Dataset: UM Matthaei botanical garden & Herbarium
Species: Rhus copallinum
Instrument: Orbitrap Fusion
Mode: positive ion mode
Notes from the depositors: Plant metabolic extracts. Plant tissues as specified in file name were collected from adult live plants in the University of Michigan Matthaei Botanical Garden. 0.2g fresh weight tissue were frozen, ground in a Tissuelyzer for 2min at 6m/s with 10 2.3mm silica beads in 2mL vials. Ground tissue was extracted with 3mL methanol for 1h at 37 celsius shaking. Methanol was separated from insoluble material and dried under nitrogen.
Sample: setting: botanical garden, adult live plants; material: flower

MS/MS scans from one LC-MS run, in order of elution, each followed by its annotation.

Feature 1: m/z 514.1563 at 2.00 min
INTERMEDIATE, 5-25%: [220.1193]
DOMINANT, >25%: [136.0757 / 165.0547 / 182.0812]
Level 4: C22H28NO13+.
Peak formulas, by exact mass: 220.1193: C9H18NO5+ | 182.0812: C9H12NO3+ | 165.0547: C9H9O3+

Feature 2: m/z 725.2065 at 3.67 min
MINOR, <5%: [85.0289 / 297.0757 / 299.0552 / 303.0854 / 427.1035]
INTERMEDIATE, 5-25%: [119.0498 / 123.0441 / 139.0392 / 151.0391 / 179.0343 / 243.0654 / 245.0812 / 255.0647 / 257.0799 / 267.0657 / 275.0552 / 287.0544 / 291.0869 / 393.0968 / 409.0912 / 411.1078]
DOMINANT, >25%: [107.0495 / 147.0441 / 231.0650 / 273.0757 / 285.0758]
Ion C36H37O16+, likely [M+H]+ of C36H36O16; structure open. Confidence 1.00.
Peak formulas, by exact mass: 411.1078: C22H19O8+ | 409.0912: C22H17O8+ | 393.0968: C22H17O7+ | 303.0854: C16H15O6+ | 299.0552: C16H11O6+ | 291.0869: C15H15O6+ | 287.0544: C15H11O6+ | 285.0758: C16H13O5+ | 275.0552: C14H11O6+ | 273.0757: C15H13O5+ | 267.0657: C16H11O4+ | 257.0799: C15H13O4+ | 255.0647: C15H11O4+ | 245.0812: C14H13O4+ | 243.0654: C14H11O4+ | 231.0650: C13H11O4+ | 179.0343: C9H7O4+ | 151.0391: C8H7O3+ | 147.0441: C9H7O2+ | 139.0392: C7H7O3+ | 123.0441: C7H7O2+ | 119.0498: C8H7O+ | 107.0495: C7H7O+
Chance of each structure for C36H36O16 [M+H]+: 9% OCC1OC(OC2Cc3c(O)cc(O)c(C4c5c(O)cc(O)cc5OC(c5ccc(O)cc5)C4O)c3OC2c2ccc(O)c(O)c2)C(O)C(O)C1O | 4% OCC1OC(OC2C(c3ccc(O)cc3)Oc3cc(O)cc(O)c3C2c2c(O)cc(O)c3c2OC(c2ccc(O)c(O)c2)C(O)C3)C(O)C(O)C1O | 87% not listed

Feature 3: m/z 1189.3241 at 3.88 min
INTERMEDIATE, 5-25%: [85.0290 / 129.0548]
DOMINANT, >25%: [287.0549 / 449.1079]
Composition C54H61O30+; not identified further. Confidence 0.99.
Peak formulas, by exact mass: 449.1079: C21H21O11+ | 287.0549: C15H11O6+ | 129.0548: C6H9O3+ | 85.0290: C4H5O2+
Chance of each structure for C27H30O15 [2M+H]+: 18% kaempferol-3-O-rutinoside, CC1OC(OCC2OC(Oc3c(-c4ccc(O)cc4)oc4cc(O)cc(O)c4c3=O)C(O)C(O)C2O)C(O)C(O)C1O | 5% Kaempferol-7-O-neohesperidoside, CC1OC(OC2C(Oc3c(-c4ccc(O)cc4)oc4cc(O)cc(O)c4c3=O)OC(CO)C(O)C2O)C(O)C(O)C1O | 4% kaempferol 3-O-rhamnoside-7-O-glucoside, CC1OC(Oc2c(-c3ccc(O)cc3)oc3cc(OC4OC(CO)C(O)C(O)C4O)cc(O)c3c2=O)C(O)C(O)C1O | 4% Kaempferol 7-O-rutinoside, CC1OC(OCC2OC(Oc3cc(O)c4c(=O)c(O)c(-c5ccc(O)cc5)oc4c3)C(O)C(O)C2O)C(O)C(O)C1O | 3% Kaempferol-3-O-glucoside-3''-rhamnoside, CC1OC(OC2C(O)C(CO)OC(Oc3c(-c4ccc(O)cc4)oc4cc(O)cc(O)c4c3=O)C2O)C(O)C(O)C1O | 66% not listed

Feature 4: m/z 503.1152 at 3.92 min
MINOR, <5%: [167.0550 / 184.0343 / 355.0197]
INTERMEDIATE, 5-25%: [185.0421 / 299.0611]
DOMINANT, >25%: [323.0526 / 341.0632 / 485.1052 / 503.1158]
Ion C22H24NaO12+, likely [M+Na]+ of C22H24O12; structure open. Confidence 0.96.
Peak formulas, by exact mass: 503.1158: C22H24NaO12+ (precursor) | 485.1052: C22H22NaO11+ (loss of H2O) | 341.0632: C16H14NaO7+ | 323.0526: C16H12NaO6+ | 299.0611: C9H15O11+ | 185.0421: C6H10NaO5+ | 167.0550: C5H11O6+

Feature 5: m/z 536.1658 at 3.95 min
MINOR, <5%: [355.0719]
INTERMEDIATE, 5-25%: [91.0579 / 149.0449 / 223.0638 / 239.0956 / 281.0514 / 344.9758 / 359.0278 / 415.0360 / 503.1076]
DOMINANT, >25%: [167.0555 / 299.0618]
No confident match or formula.

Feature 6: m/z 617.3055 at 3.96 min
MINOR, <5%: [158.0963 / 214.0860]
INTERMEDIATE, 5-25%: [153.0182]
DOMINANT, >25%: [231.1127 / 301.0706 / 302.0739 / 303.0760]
Unknown.

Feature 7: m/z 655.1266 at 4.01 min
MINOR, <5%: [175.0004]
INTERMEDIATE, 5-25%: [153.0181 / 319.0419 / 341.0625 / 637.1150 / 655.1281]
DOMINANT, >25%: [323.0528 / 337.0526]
Ion C29H28NaO16+, likely [M+Na]+ of C29H28O16; structure open. Confidence 0.97.
Peak formulas, by exact mass: 655.1281: C29H28NaO16+ (precursor) | 637.1150: C29H26NaO15+ (loss of H2O) | 341.0625: C16H14NaO7+ | 337.0526: C13H14NaO9+ | 323.0528: C16H12NaO6+ | 319.0419: C13H12NaO8+ | 175.0004: C7H4NaO4+ | 153.0181: C7H5O4+

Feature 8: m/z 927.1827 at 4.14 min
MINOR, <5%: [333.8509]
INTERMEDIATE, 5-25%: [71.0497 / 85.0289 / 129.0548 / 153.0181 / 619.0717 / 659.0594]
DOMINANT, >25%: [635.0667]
Ion C42H39O24+, likely [M+H]+ of C42H38O24; structure open. Confidence 0.93.
Peak formulas, by exact mass: 659.0594: C21H23O24+ | 635.0667: C30H19O16+ | 619.0717: C30H19O15+ | 153.0181: C7H5O4+ | 129.0548: C6H9O3+ | 85.0289: C4H5O2+ | 71.0497: C4H7O+
Chance of each structure for C42H38O24 [M+H]+: 18% CC1OC(Oc2c(-c3cc(O)c(O)c(O)c3-c3c(-c4oc5cc(O)cc(O)c5c(=O)c4OC4OC(C)C(O)C(O)C4O)cc(O)c(O)c3O)oc3cc(O)cc(O)c3c2=O)C(O)C(O)C1O | 82% not listed

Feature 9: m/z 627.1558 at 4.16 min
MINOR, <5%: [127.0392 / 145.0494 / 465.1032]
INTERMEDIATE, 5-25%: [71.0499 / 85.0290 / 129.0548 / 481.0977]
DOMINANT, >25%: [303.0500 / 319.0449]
Level 3: related to the [M+H]+ ion of kaempferol-3-O-rutinoside, CC1OC(OCC2OC(Oc3c(-c4ccc(O)cc4)oc4cc(O)cc(O)c4c3=O)C(O)C(O)C2O)C(O)C(O)C1O, with +O2 (+31.9898 Da). So [M+H]+ of C27H30O17. Most simply two more oxygens, position undetermined. The formula is firmer than the structure.
Peak formulas, by exact mass: 481.0977: C21H21O13+ | 319.0449: C15H11O8+ | 145.0494: C6H9O4+ | 129.0548: C6H9O3+ | 85.0290: C4H5O2+ | 71.0499: C4H7O+

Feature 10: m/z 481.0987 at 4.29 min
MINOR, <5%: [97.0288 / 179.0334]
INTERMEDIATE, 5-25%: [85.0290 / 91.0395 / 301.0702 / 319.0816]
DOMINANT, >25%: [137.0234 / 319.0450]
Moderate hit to Myricetin-3-O-galactoside, O=c1c(OC2OC(CO)C(O)C(O)C2O)c(-c2cc(O)c(O)c(O)c2)oc2cc(O)cc(O)c12; C21H20O13 as [M+H]+. The formula is firmer than the structure.
Peak formulas, by exact mass: 319.0450: C15H11O8+ | 97.0288: C5H5O2+ | 91.0395: C3H7O3+ | 85.0290: C4H5O2+

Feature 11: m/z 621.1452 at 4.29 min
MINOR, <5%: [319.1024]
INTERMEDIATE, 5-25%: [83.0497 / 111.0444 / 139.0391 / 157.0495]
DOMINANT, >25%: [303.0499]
Composition C28H29O16+; not identified further. Likely class: Flavonoids. Confidence 0.99.
Peak formulas, by exact mass: 319.1024: C13H19O9+ | 303.0499: C15H11O7+ | 157.0495: C7H9O4+ | 139.0391: C7H7O3+ | 111.0444: C6H7O2+ | 83.0497: C5H7O+

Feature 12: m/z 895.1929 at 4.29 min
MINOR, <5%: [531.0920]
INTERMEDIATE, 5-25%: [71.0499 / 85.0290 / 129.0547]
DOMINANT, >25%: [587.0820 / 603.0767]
Ion C42H39O22+, likely [M+H]+ of C42H38O22; structure open. Likely class: Flavonoids. Confidence 0.92.
Peak formulas, by exact mass: 603.0767: C30H19O14+ | 587.0820: C30H19O13+ | 129.0547: C6H9O3+ | 85.0290: C4H5O2+ | 71.0499: C4H7O+
Chance of each structure for C42H38O22 [M+H]+: 9% CC1OC(Oc2c(-c3ccc(O)c(O)c3-c3c(O)cc(O)c4c(=O)c(OC5OC(C)C(O)C(O)C5O)c(-c5ccc(O)c(O)c5)oc34)oc3cc(O)cc(O)c3c2=O)C(O)C(O)C1O (in silico) | 5% CC1OC(OC2C(Oc3c(-c4ccc(O)c(O)c4)oc4c(C56OC5(c5ccc(O)c(O)c5)Oc5cc(O)cc(O)c5C6=O)c(O)cc(O)c4c3=O)OC(C)C(O)C2O)C(O)C(O)C1O (in silico) | 86% not listed

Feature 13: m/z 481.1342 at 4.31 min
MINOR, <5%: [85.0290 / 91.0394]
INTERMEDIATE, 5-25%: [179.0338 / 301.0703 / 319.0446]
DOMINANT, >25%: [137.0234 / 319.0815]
Ion C22H25O12+, likely [M+H]+ of C22H24O12; structure open. Likely class: Flavonoids. Confidence 0.96.
Peak formulas, by exact mass: 319.0815: C16H15O7+ | 319.0446: C15H11O8+ | 301.0703: C16H13O6+ | 179.0338: C9H7O4+ | 137.0234: C7H5O3+ | 85.0290: C4H5O2+

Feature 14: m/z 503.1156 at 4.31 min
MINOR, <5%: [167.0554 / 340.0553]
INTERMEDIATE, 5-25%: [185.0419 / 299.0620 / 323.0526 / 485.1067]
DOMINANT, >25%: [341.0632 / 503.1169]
Ion C22H24NaO12+, likely [M+Na]+ of C22H24O12; structure open. Confidence 0.94.
Peak formulas, by exact mass: 503.1169: C22H24NaO12+ (precursor) | 485.1067: C22H22NaO11+ (loss of H2O) | 341.0632: C16H14NaO7+ | 323.0526: C16H12NaO6+ | 299.0620: C9H15O11+ | 185.0419: C6H10NaO5+ | 167.0554: C5H11O6+

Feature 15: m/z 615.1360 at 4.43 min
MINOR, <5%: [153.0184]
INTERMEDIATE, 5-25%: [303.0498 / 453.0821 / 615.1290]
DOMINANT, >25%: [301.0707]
Ion C29H27O15+, likely [M+H]+ of C29H26O15; structure open. Likely class: Flavonoids. Confidence 0.94.
Peak formulas, by exact mass: 615.1290: C29H27O15+ (precursor) | 453.0821: C23H17O10+ | 303.0498: C15H11O7+ | 301.0707: C16H13O6+

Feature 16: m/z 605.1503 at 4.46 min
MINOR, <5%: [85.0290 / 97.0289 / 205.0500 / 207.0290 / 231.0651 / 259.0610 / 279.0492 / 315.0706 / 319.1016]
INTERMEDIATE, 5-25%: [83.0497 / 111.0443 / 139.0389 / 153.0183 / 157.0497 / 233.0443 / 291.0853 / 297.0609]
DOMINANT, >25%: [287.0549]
Composition C28H29O15+; not identified further. Likely class: Flavonoids. Confidence 0.99.
Peak formulas, by exact mass: 297.0609: C13H13O8+ | 291.0853: C15H15O6+ | 287.0549: C15H11O6+ | 279.0492: C13H11O7+ | 233.0443: C12H9O5+ | 207.0290: C10H7O5+ | 157.0497: C7H9O4+ | 153.0183: C7H5O4+ | 139.0389: C7H7O3+ | 111.0443: C6H7O2+ | 97.0289: C5H5O2+ | 83.0497: C5H7O+

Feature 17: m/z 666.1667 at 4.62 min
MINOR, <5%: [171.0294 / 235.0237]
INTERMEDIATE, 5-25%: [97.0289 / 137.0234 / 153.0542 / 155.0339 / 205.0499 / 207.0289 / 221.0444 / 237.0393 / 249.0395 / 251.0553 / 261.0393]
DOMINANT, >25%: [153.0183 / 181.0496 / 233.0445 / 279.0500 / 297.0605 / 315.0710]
Ion C29H32NO17+, likely [M+NH4]+ of C29H28O17; structure open. Confidence 0.99.
Peak formulas, by exact mass: 315.0710: C13H15O9+ | 297.0605: C13H13O8+ | 279.0500: C13H11O7+ | 261.0393: C13H9O6+ | 251.0553: C12H11O6+ | 249.0395: C12H9O6+ | 237.0393: C11H9O6+ | 233.0445: C12H9O5+ | 221.0444: C11H9O5+ | 207.0289: C10H7O5+ | 205.0499: C11H9O4+ | 181.0496: C9H9O4+ | 171.0294: C7H7O5+ | 155.0339: C7H7O4+ | 153.0542: C8H9O3+ | 153.0183: C7H5O4+ | 137.0234: C7H5O3+ | 97.0289: C5H5O2+

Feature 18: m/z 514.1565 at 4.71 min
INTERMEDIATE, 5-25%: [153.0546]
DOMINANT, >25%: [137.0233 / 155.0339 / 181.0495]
Ion C22H28NO13+, likely [M+NH4]+ of C22H24O13; structure open. Confidence 0.99.
Peak formulas, by exact mass: 181.0495: C9H9O4+ | 155.0339: C7H7O4+ | 153.0546: C8H9O3+ | 137.0233: C7H5O3+

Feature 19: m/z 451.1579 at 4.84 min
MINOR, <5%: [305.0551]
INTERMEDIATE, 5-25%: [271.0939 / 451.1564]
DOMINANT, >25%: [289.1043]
Ion C20H28NaO10+, likely [M+Na]+ of C20H28O10; structure open. Confidence 0.98.
Peak formulas, by exact mass: 451.1564: C20H28NaO10+ (precursor) | 289.1043: C14H18NaO5+ | 271.0939: C14H16NaO4+

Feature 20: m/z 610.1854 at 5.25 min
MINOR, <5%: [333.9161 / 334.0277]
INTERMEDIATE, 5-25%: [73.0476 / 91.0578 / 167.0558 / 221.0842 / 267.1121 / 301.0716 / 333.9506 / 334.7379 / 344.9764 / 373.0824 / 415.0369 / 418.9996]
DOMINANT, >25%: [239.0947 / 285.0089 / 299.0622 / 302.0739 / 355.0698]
Not annotated.

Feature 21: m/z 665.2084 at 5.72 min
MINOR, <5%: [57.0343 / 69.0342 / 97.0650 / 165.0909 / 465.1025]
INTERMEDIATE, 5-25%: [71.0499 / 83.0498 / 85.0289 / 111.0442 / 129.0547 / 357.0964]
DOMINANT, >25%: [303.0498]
Ion C31H37O16+, likely [M+H]+ of C31H36O16; structure open. Likely class: Flavonoids. Confidence 0.97.
Peak formulas, by exact mass: 357.0964: C19H17O7+ | 303.0498: C15H11O7+ | 165.0909: C10H13O2+ | 129.0547: C6H9O3+ | 111.0442: C6H7O2+ | 85.0289: C4H5O2+ | 83.0498: C5H7O+ | 71.0499: C4H7O+

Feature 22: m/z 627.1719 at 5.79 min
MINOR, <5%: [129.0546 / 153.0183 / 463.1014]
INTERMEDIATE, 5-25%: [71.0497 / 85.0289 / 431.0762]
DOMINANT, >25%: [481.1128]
Ion C31H31O14+, likely [M+H]+ of C31H30O14; structure open. Confidence 0.94.
Peak formulas, by exact mass: 481.1128: C25H21O10+ | 431.0762: C24H15O8+ | 85.0289: C4H5O2+ | 71.0497: C4H7O+
